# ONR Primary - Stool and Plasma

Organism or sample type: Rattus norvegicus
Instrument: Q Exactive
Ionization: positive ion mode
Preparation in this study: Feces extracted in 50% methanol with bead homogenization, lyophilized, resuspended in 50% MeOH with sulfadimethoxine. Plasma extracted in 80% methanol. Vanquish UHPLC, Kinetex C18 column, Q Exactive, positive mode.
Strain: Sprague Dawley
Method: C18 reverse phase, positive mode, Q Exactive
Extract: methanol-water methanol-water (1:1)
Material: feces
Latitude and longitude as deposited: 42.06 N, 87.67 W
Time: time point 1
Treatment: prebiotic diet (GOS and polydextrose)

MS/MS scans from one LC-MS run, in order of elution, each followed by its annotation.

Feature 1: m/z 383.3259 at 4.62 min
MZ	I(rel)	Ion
67.0548	66	C5H7+
70.0658	190	C4H8N+
72.0814	625	C4H10N+
73.0654	46	C4H9O+
81.0704	86	C6H9+
93.0702	44	C7H9+
95.0859	101	C7H11+
98.0605	40
109.1014	43	C8H13+
121.1013	46	C9H13+
348.2893	659	C22H38NO2+
349.2929	70
365.3159	1000	C22H41N2O2+
366.3191	127
Annotation: Ion C22H43N2O3+, likely [M+H]+ of C22H42N2O3; structure open. (p = 0.98)

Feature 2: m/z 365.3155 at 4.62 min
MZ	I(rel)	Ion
67.0549	80	C5H7+
70.0658	216	C4H8N+
72.0814	746	C4H10N+
73.0654	50	C4H9O+
81.0704	97	C6H9+
93.0706	58	C7H9+
95.0860	121	C7H11+
109.1013	43	C8H13+
121.1013	61	C9H13+
133.1009	41	C10H13+
135.1166	41	C10H15+
348.2894	678	C22H38NO2+
349.2926	72
365.3157	1000	C22H41N2O2+ (precursor)
Annotation: Composition C22H41N2O2+; not identified further. (p = 0.99)

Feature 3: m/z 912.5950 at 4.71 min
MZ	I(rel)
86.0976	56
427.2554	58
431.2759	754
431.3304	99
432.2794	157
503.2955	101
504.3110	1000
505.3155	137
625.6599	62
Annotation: Unassigned.

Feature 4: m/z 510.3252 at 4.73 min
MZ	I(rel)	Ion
78.0379	488	C2H8NS+
103.0216	396	C4H7OS+
120.0479	1000	C4H10NOS+
147.1164	108	C11H15+
159.1166	167	C12H15+
161.1320	189	C12H17+
175.1478	101	C13H19+
319.2419	111
337.2523	274
355.2641	127	C24H35O2+
414.2821	323	C26H40NOS+
432.2926	288	C26H42NO2S+
450.3056	193	C26H44NO3S+
474.3027	213	C28H44NO3S+
Annotation: Ion C28H48NO5S+, likely [M+H]+ of C28H47NO5S; structure open. Likely class: Steroids and steroid derivatives. (p = 0.96).
Structure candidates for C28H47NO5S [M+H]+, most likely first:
  CC(=O)SCCNC(=O)CCC(C)C1CCC2C3C(O)C(O)C4CC(O)CCC4(C)C3CCC12C (in silico) 15%
  CC(=O)NCCSC(=O)CCC(C)C1CCC2C3C(O)C(O)C4CC(O)CCC4(C)C3CCC12C (in silico) 5%
  other 80%

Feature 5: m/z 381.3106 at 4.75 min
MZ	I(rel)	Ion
55.0549	45	C4H7+
69.0705	72	C5H9+
70.0657	68	C4H8N+
72.0814	568	C4H10N+
81.0702	61	C6H9+
95.0861	77	C7H11+
113.0601	103	C6H9O2+
257.1906	50
292.2253	49
346.2748	223	C22H36NO2+
363.2584	59
363.3006	259	C22H39N2O2+
364.2857	158	C22H38NO3+
381.3101	1000	C22H41N2O3+ (precursor)
Annotation: Composition C22H41N2O3+; not identified further. (p = 0.99)

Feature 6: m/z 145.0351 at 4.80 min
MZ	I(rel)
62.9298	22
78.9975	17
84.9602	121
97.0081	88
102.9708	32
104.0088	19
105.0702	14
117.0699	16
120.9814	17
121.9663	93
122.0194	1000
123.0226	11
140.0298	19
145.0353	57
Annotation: Unassigned.

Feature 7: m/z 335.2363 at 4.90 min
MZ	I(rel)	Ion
81.0706	51	C6H9+
93.0703	64	C7H9+
95.0857	64	C7H11+
105.0701	60	C8H9+
107.0861	48	C8H11+
157.1008	66	C12H13+
159.1166	121	C12H15+
173.1326	50	C13H17+
211.1482	84	C16H19+
225.1646	51	C17H21+
241.1593	48	C17H21O+
261.1642	62	C20H21+
317.2261	121	C24H29+
335.2368	1000	C24H31O+ (precursor)
Annotation: Composition C24H31O+; not identified further. (p = 0.97)

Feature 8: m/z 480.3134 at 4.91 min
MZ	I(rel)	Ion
75.0269	847	C3H7S+
95.0859	565	C7H11+
107.0858	301	C8H11+
109.1015	347	C8H13+
157.1012	309	C12H13+
159.1168	298	C12H15+
199.1483	305	C15H19+
307.2414	793
325.2516	578
335.2366	622	C24H31O+
353.2471	528	C24H33O2+
444.2919	333
462.3040	566	C27H44NO3S+
480.3139	1000	C27H46NO4S+ (precursor)
Annotation: Ion C27H46NO4S+, likely [M+H]+ of C27H45NO4S; structure open. (p = 0.96).
Structure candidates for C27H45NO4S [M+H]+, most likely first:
  CSCCNC(=O)C=CC(C)C1CCC2C3C(O)C(O)C4CC(O)CCC4(C)C3CCC12C (in silico) 11%
  CSCCNC(=O)CC=C(C)C1CCC2C3C(O)CC4CC(O)CCC4(C)C3CC(O)C12C (in silico) 4%
  other 85%

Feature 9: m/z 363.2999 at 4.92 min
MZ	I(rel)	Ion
69.0706	253	C5H9+
72.0815	728	C4H10N+
83.0860	120	C6H11+
135.0803	120	C9H11O+
151.0751	218	C9H11O2+
163.0752	245	C10H11O2+
175.1115	104	C12H15O+
229.1946	91	C17H25+
247.2056	126	C17H27O+
257.1901	101
275.2002	204	C18H27O2+
292.2265	457	C18H30NO2+
346.2740	635	C22H36NO2+
363.3001	1000	C22H39N2O2+ (precursor)
Annotation: Ion C22H39N2O2+, likely [M+H]+ of C22H38N2O2; structure open. (p = 0.80)

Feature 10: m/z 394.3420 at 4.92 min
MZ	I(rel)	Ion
72.0815	54	C4H10N+
95.0859	45	C7H11+
100.0761	1000	C5H10NO+
171.1493	40
220.7774	25
278.2479	173	C18H32NO+
377.3162	27
394.3427	793	C23H44N3O2+ (precursor)
Annotation: Ion C23H44N3O2+, likely [M+H]+ of C23H43N3O2; structure open. (p = 0.98).
Structure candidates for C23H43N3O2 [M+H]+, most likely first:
  CCCCCC=CCC=CCCCC(=O)NCCCCNCCCNC(C)=O (in silico) 15%
  other 85%

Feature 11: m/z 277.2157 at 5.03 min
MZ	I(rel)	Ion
67.0549	262	C5H7+
79.0548	282	C6H7+
81.0704	281	C6H9+
91.0548	102	C7H7+
93.0703	480	C7H9+
95.0858	155	C7H11+
107.0860	313	C8H11+
121.1014	925	C9H13+
135.1169	598	C10H15+
137.0595	151	C8H9O2+
147.1166	102	C11H15+
149.1324	143	C11H17+
259.2054	103
277.2160	1000	C18H29O2+ (precursor)
Annotation: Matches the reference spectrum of FA 18:3;O: C18H30O3, ion [M+H-H2O]+. The places of the oxygens and of any double bond are not determined.

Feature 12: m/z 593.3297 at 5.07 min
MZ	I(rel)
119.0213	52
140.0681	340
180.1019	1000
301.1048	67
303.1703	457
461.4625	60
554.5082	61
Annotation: No annotation.
